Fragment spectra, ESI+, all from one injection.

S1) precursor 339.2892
Abundant: 67.055 [C5H7+] 69.070 [C5H9+] 79.054 [C6H7+] 81.070 [C6H9+] 83.086 [C6H11+] 93.070 [C7H9+] 95.086 [C7H11+] 97.101 [C7H13+] 107.086 [C8H11+] 109.101 [C8H13+] 113.060 [C6H9O2+] 121.101 [C9H13+] 133.101 [C10H13+] 135.117 [C10H15+] | Less abundant: 55.055 [C4H7+] 85.029 [C4H5O2+] 87.044 [C4H7O2+] 91.054 [C7H7+] 105.070 [C8H9+] 119.086 [C9H11+] 123.117 [C9H15+] 321.278 [C21H37O2+ (loss of H2O)]
Interpretation: Ion formula C21H39O3+; adduct and structure open. tR 373 s.

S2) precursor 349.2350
Abundant: 349.235 [C19H34NaO4+ (precursor)] | Less abundant: 69.070 [C5H9+] | Low abundance: 67.055 [C5H7+] 71.086 [C5H11+] 81.070 [C6H9+] 83.086 [C6H11+] 93.070 [C7H9+] 95.086 [C7H11+] 101.060 [C5H9O2+] 107.086 [C8H11+] 111.080 [C7H11O+] 113.060 [C6H9O2+] 133.101 [C10H13+] 165.091 [C10H13O2+] 261.923 292.207 309.150 327.945 331.264 331.311 333.290 333.326
Interpretation: Ion formula C19H34NaO4+; adduct and structure open. This ion alone may not settle the call. tR 320 s.

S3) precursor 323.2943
Abundant: 57.070 [C4H9+] 62.060 69.070 [C5H9+] 71.086 [C5H11+] 81.070 [C6H9+] 83.086 [C6H11+] 85.101 [C6H13+] 95.086 [C7H11+] 97.065 [C6H9O+] 97.101 [C7H13+] 107.086 [C8H11+] 109.101 [C8H13+] 111.117 [C8H15+] 121.101 [C9H13+] 135.117 [C10H15+] 139.112 [C9H15O+] 149.133 [C11H17+] 153.128 [C10H17O+] 163.148 [C12H19+] 247.242 [C18H31+ (loss of C3H8O2)] 265.253 [C18H33O+ (loss of C3H6O)] | Less abundant: 125.096 [C8H13O+]
Interpretation: Ion formula C21H39O2+; adduct and structure open. tR 361 s.

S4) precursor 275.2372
Abundant: 81.034 [C5H5O+] 95.049 [C6H7O+] | Less abundant: 55.055 [C4H7+] 67.055 [C5H7+] 69.070 [C5H9+] 71.086 [C5H11+] 79.054 [C6H7+] 81.070 [C6H9+] 91.054 [C7H7+] 93.070 [C7H9+] 95.086 [C7H11+] 107.049 [C7H7O+] 107.086 [C8H11+] 109.101 [C8H13+] 119.086 [C9H11+] 121.101 [C9H13+] 133.102 [C10H13+] 135.117 [C10H15+] 147.117 [C11H15+] 149.133 [C11H17+] 157.050 275.237 [C19H31O+ (precursor)]
Interpretation: Ion formula C19H31O+; adduct and structure open. tR 384 s.

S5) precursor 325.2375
Abundant: 71.086 [C5H11+] 99.081 [C6H11O+] 165.128 [C11H17O+] 289.216 [C19H29O2+ (loss of 2 H2O)] 307.227 [C19H31O3+ (loss of H2O)] | Less abundant: 67.055 [C5H7+] 69.070 [C5H9+] 81.070 [C6H9+] 83.086 [C6H11+] 93.070 [C7H9+] 95.086 [C7H11+] 98.984 107.086 [C8H11+] 109.065 [C7H9O+] 109.101 [C8H13+] 121.101 [C9H13+] 139.112 181.159 [C12H21O+] 251.164 261.221 [C18H29O+ (loss of CH2O2 + H2O)] 290.220 308.231
Interpretation: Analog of FA 18:2;O; mass difference +27.9949, +CO. So [M+H]+ of C19H32O4. The scaffold is a hypothesis. tR 315 s.

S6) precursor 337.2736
Abundant: 67.055 [C5H7+] 81.070 [C6H9+] 85.029 [C4H5O2+] 93.070 [C7H9+] 95.049 [C6H7O+] 95.086 [C7H11+] 113.060 [C6H9O2+] 121.101 [C9H13+] 135.117 [C10H15+] | Less abundant: 55.055 [C4H7+] 69.070 [C5H9+] 79.054 [C6H7+] 83.086 [C6H11+] 87.044 [C4H7O2+] 89.060 91.054 [C7H7+] 107.086 [C8H11+] 109.101 [C8H13+] 119.086 [C9H11+] 123.117 [C9H15+] 133.101 [C10H13+] 219.211 [C16H27+]
Interpretation: Ion formula C21H37O3+; adduct and structure open. This ion alone may not settle the call. tR 361 s.

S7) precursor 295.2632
Abundant: 57.070 [C4H9+] 67.055 [C5H7+] 69.070 [C5H9+] 81.070 [C6H9+] 83.086 [C6H11+] 90.977 95.086 [C7H11+] 97.101 [C7H13+] 109.101 [C8H13+] 113.060 [C6H9O2+] 121.101 [C9H13+] 123.117 [C9H15+] 133.102 [C10H13+] 245.226 [C18H29+ (loss of CH6O2)] 263.237 [C18H31O+ (loss of CH4O)] | Less abundant: 55.055 [C4H7+] 93.070 [C7H9+] 95.049 [C6H7O+] 107.086 [C8H11+] 158.964 279.232 [C18H31O2+ (loss of CH4)] 295.263 [C19H35O2+ (precursor)]
Interpretation: Ion formula C19H35O2+; adduct and structure open. tR 381 s.

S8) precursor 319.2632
Abundant: 87.044 [C4H7O2+] 113.060 [C6H9O2+] | Less abundant: 67.055 [C5H7+] 69.034 [C4H5O+] 69.070 [C5H9+] 79.054 [C6H7+] 81.070 [C6H9+] 83.086 [C6H11+] 91.054 [C7H7+] 93.070 [C7H9+] 95.049 [C6H7O+] 95.086 [C7H11+] 105.070 [C8H9+] 107.086 [C8H11+] 109.101 [C8H13+] 114.063 121.101 [C9H13+] 133.101 [C10H13+] 135.117 [C10H15+] 149.133 [C11H17+] 165.091 [C10H13O2+] 245.226 [C18H29+ (loss of C3H6O2)]
Interpretation: Ion formula C21H35O2+; adduct and structure open. tR 361 s.

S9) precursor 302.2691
Abundant: 57.070 [C4H9+] 69.070 [C5H9+] 71.086 [C5H11+] 81.070 [C6H9+] 83.086 [C6H11+] 85.101 [C6H13+] 95.086 [C7H11+] 97.101 [C7H13+] 109.101 [C8H13+] 113.096 [C7H13O+] 121.101 [C9H13+] 217.195 [C16H25+ (loss of CH11NO3)] 271.227 [C16H31O3+ (loss of CH5N)] 272.230 | Less abundant: 67.055 [C5H7+] 81.034 [C5H5O+] 89.023 [C3H5O3+] 107.086 [C8H11+] 119.086 [C9H11+] 133.101 [C10H13+] 135.117 [C10H15+] 235.206 [C16H27O+ (loss of CH9NO2)]
Interpretation: Ion formula C17H36NO3+; adduct and structure open. tR 381 s.

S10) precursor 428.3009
Abundant: 67.055 [C5H7+] 81.070 [C6H9+] 95.086 [C7H11+] 165.091 [C10H13O2+] 361.271 | Less abundant: 69.070 [C5H9+] 79.054 [C6H7+] 83.086 [C6H11+] 93.070 [C7H9+] 107.086 [C8H11+] 109.101 [C8H13+] 121.101 [C9H13+] 135.117 [C10H15+] 149.096 [C10H13O+] 151.076 [C9H11O2+] 166.094 177.091 [C11H13O2+] 189.128 [C13H17O+] 191.107 [C12H15O2+] 203.107 [C13H15O2+] 205.123 [C13H17O2+] 291.231 [C19H31O2+]
Interpretation: Ion C23H42NO6+, likely [M+NH4]+ of C23H38O6; structure open. tR 383 s.

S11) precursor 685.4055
Abundant: 57.070 [C4H9+] 71.086 [C5H11+] 85.101 [C6H13+] 89.060 133.086 | Less abundant: 73.065 [C4H9O+] 87.044 [C4H7O2+] 103.039 [C4H7O3+] 149.060 [C9H9O2+] 177.112 365.160 [C19H25O7+] 685.404 [C34H63NaO10P+ (precursor)] | Low abundance: 81.070 [C6H9+] 83.086 [C6H11+] 108.057 109.101 [C8H13+] 121.101 [C9H13+] 175.096 [C8H15O4+] 180.123 317.207 628.215 668.952
Interpretation: Ion formula C34H63NaO10P+; adduct and structure open. This ion alone may not settle the call. tR 380 s.

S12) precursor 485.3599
Abundant: 57.070 [C4H9+] 71.086 [C5H11+] 89.060 133.086 485.360 [C29H50NaO4+ (precursor)] | Less abundant: 58.074 72.089 85.101 [C6H13+] 86.105 90.063 91.064 134.090 135.090 177.112 284.179 467.385 | Low abundance: 53.929 69.070 [C5H9+] 97.101 [C7H13+] 178.116 208.097 285.180
Interpretation: Ion C29H50NaO4+, likely [M+Na]+ of C29H50O4; structure open. This ion alone may not settle the call. tR 360 s.

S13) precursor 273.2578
Abundant: 57.070 [C4H9+] 81.070 [C6H9+] 95.086 [C7H11+] 107.086 [C8H11+] 109.101 [C8H13+] 121.101 [C9H13+] 123.117 [C9H15+] 149.133 [C11H17+] 163.148 [C12H19+] 177.164 [C13H21+ (loss of C7H12)] 203.180 [C15H23+ (loss of C5H10)] 273.258 [C20H33+ (precursor)] | Less abundant: 69.070 [C5H9+] 71.086 [C5H11+] 83.086 [C6H11+] 93.070 [C7H9+] 97.101 [C7H13+] 135.117 [C10H15+] 137.133 [C10H17+] 161.132 [C12H17+] 191.180 [C14H23+ (loss of C6H10)] 217.195 [C16H25+ (loss of C4H8)]
Interpretation: Ion formula C20H33+; adduct and structure open. tR 349 s.

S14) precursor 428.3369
Abundant: 67.055 [C5H7+] 69.070 [C5H9+] 71.049 [C4H7O+] 81.070 [C6H9+] 83.086 [C6H11+] 93.070 [C7H9+] 95.086 [C7H11+] 97.101 [C7H13+] 107.086 [C8H11+] 109.101 [C8H13+] 121.101 [C9H13+] 123.117 [C9H15+] 133.102 [C10H13+] 135.117 [C10H15+] 149.096 [C10H13O+] 149.133 [C11H17+] 151.076 [C9H11O2+] 165.091 [C10H13O2+] 219.211 [C16H27+] 225.076 411.362 | Less abundant: 125.096 [C8H13O+]
Interpretation: Ion formula C24H46NO5+; adduct and structure open. tR 390 s.

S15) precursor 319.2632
Abundant: 67.055 [C5H7+] 69.070 [C5H9+] 81.070 [C6H9+] 85.028 [C4H5O2+] 93.070 [C7H9+] 95.086 [C7H11+] 107.086 [C8H11+] 109.101 [C8H13+] 113.060 [C6H9O2+] 121.101 [C9H13+] 135.117 [C10H15+] | Less abundant: 57.034 [C3H5O+] 57.070 [C4H9+] 71.086 [C5H11+] 79.054 [C6H7+] 83.086 [C6H11+] 91.054 [C7H7+] 95.049 [C6H7O+] 105.070 [C8H9+] 123.117 [C9H15+] 131.086 [C10H11+] 133.101 [C10H13+]
Interpretation: Ion formula C21H35O2+; adduct and structure open. tR 389 s.

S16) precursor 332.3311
Abundant: 91.054 [C7H7+] 332.331 [C23H42N+ (precursor)] | Less abundant: 58.066 [C3H8N+] 149.060 240.269 [C16H34N+ (loss of C7H8)] | Low abundance: 92.058 105.034 119.086 150.063 241.272
Interpretation: [M]+ of C23H42N: Benzyl-dimethyl-tetradecylammonium, CCCCCCCCCCCCCC[N+](C)(C)Cc1ccccc1, or an isomer much like it. Likely class: Benzene and substituted derivatives. tR 339 s.
Structure candidates for C23H42N [M]+, most likely first: Benzyl-dimethyl-tetradecylammonium, CCCCCCCCCCCCCC[N+](C)(C)Cc1ccccc1, p=0.95; none of these, p=0.05

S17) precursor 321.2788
Abundant: 67.055 [C5H7+] 69.070 [C5H9+] 79.054 [C6H7+] 81.034 [C5H5O+] 81.070 [C6H9+] 87.044 [C4H7O2+] 93.070 [C7H9+] 95.086 [C7H11+] 107.086 [C8H11+] 109.101 [C8H13+] 113.060 [C6H9O2+] 121.101 [C9H13+] 321.279 [C21H37O2+ (precursor)] | Less abundant: 55.055 [C4H7+] 69.034 [C4H5O+] 83.086 [C6H11+] 91.054 [C7H7+] 105.070 [C8H9+] 119.086 [C9H11+] 123.117 [C9H15+] 133.101 [C10H13+] 135.117 [C10H15+]
Interpretation: Ion formula C21H37O2+; adduct and structure open. tR 373 s.

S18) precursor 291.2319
Abundant: 79.054 [C6H7+] 81.070 [C6H9+] 93.070 [C7H9+] 95.086 [C7H11+] 107.086 [C8H11+] 121.101 [C9H13+] 135.117 [C10H15+] 149.133 [C11H17+] 291.232 [C19H31O2+ (precursor)] | Less abundant: 55.055 [C4H7+] 57.070 [C4H9+] 67.055 [C5H7+] 69.070 [C5H9+] 105.070 [C8H9+] 109.101 [C8H13+] 119.086 [C9H11+] 122.105 123.117 [C9H15+] 133.102 [C10H13+] 147.117 [C11H15+] 159.117 [C12H15+] 259.206 [C18H27O+ (loss of CH4O)]
Interpretation: Ion formula C19H31O2+; adduct and structure open. tR 379 s.

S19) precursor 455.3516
Abundant: 89.060 189.164 [C14H21+] 207.175 [C14H23O+] 229.159 [C16H21O+] 233.154 [C15H21O2+] 247.169 [C16H23O2+] 455.352 [C30H47O3+ (precursor)] | Less abundant: 57.070 [C4H9+] 71.086 [C5H11+] 85.029 [C4H5O2+] 95.086 [C7H11+] 109.102 [C8H13+] 119.086 [C9H11+] 133.086 133.101 [C10H13+] 135.117 [C10H15+] 163.148 [C12H19+] 190.167 208.178 215.143 [C15H19O+] 230.162 437.342 [C30H45O2+ (loss of H2O)]
Interpretation: Ion formula C30H47O3+; adduct and structure open. tR 377 s.

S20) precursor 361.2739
Abundant: 67.055 [C5H7+] 81.034 [C5H5O+] 81.070 [C6H9+] 90.977 95.049 [C6H7O+] 95.086 [C7H11+] 107.049 [C7H7O+] | Less abundant: 55.055 [C4H7+] 69.070 [C5H9+] 79.054 [C6H7+] 91.054 [C7H7+] 93.070 [C7H9+] 105.070 [C8H9+] 109.101 [C8H13+] 119.086 [C9H11+] 121.065 [C8H9O+] 121.101 [C9H13+] 135.117 [C10H15+] 158.964 163.075 [C10H11O2+] 301.253 [C21H33O+ (loss of C2H4O2)] 344.331
Interpretation: Ion formula C23H37O3+; adduct and structure open. tR 389 s.

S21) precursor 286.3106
Abundant: 95.086 [C7H11+] 268.300 [C18H38N+ (loss of H2O)] 286.310 [C18H40NO+ (precursor)] | Less abundant: 55.055 [C4H7+] 57.070 [C4H9+] 67.055 [C5H7+] 69.070 [C5H9+] 71.086 [C5H11+] 81.070 [C6H9+] 83.086 [C6H11+] 85.065 [C5H9O+] 93.070 97.101 [C7H13+] 107.086 109.101 [C8H13+] 121.101 123.117 [C9H15+] 135.117 149.133 217.195 251.201 269.303
Interpretation: Ion formula C18H40NO+; adduct and structure open. tR 320 s.

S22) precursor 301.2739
Abundant: 55.055 [C4H7+] 57.070 [C4H9+] 67.055 [C5H7+] 69.070 [C5H9+] 71.086 [C5H11+] 81.070 [C6H9+] 83.086 [C6H11+] 85.101 [C6H13+] 93.070 [C7H9+] 95.086 [C7H11+] 97.065 [C6H9O+] 97.101 [C7H13+] 107.086 [C8H11+] 109.101 [C8H13+] 111.117 [C8H15+] 121.101 [C9H13+] 135.117 [C10H15+] 139.112 [C9H15O+] 149.133 [C11H17+] 163.148 [C12H19+] 247.242 [C18H31+ (loss of 3 H2O)] 265.253 [C18H33O+ (loss of 2 H2O)]
Interpretation: Level 3: related to the [M+H]+ ion of 16-hydroxypalmitic acid, O=C(O)CCCCCCCCCCCCCCCO, with +C2H4 (+28.0313 Da). Ion C18H37O3+, neutral C18H36O3. Likely change: C2H4 more (chain two carbons longer, or two methyls). tR 356 s.

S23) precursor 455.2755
Abundant: 98.984 [H4O4P+] 155.011 [C3H8O5P+] | Less abundant: 57.034 [C3H5O+] 57.070 [C4H9+] 69.070 [C5H9+] 71.086 [C5H11+] 83.086 [C6H11+] 85.101 [C6H13+] 89.060 [C4H9O2+] 93.070 [C7H9+] 95.086 [C7H11+] 97.101 [C7H13+] 109.101 [C8H13+] 133.087 [C6H13O3+] 173.021 [C3H10O6P+] 229.047 [C6H14O7P+] | Low abundance: 55.055 81.070 [C6H9+] 111.117 121.101 137.046 156.014
Interpretation: Ion formula C21H44O8P+; adduct and structure open. tR 316 s.

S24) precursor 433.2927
Abundant: 153.055 [C8H9O3+] 417.336 433.292 [C24H42NaO5+ (precursor)] | Less abundant: 71.086 [C5H11+] 81.070 [C6H9+] 83.086 [C6H11+] 89.060 95.086 [C7H11+] 107.086 [C8H11+] 109.065 [C7H9O+] 109.101 [C8H13+] 119.086 [C9H11+] 121.102 [C9H13+] 123.117 [C9H15+] 133.086 133.102 [C10H13+] 135.117 [C10H15+] 137.096 [C9H13O+] 145.102 [C11H13+] 151.076 [C9H11O2+] 152.079 397.347
Interpretation: Ion formula C24H42NaO5+; adduct and structure open. This ion alone may not settle the call. tR 390 s.

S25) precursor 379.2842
Abundant: 67.055 [C5H7+] 81.034 [C5H5O+] 81.070 [C6H9+] 87.044 [C4H7O2+] 93.070 [C7H9+] 95.049 [C6H7O+] 95.086 [C7H11+] 113.060 [C6H9O2+] 121.101 [C9H13+] 135.117 [C10H15+] | Less abundant: 69.034 [C4H5O+] 69.070 [C5H9+] 79.054 [C6H7+] 91.054 [C7H7+] 105.070 [C8H9+] 107.049 [C7H7O+] 107.086 [C8H11+] 109.101 [C8H13+] 119.086 [C9H11+] 131.086 [C10H11+] 133.101 [C10H13+] 219.211 [C16H27+]
Interpretation: Ion formula probably C23H39O4+. tR 391 s.

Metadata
Sample origin: Homo sapiens
Mass spectrometer: Q Exactive
Study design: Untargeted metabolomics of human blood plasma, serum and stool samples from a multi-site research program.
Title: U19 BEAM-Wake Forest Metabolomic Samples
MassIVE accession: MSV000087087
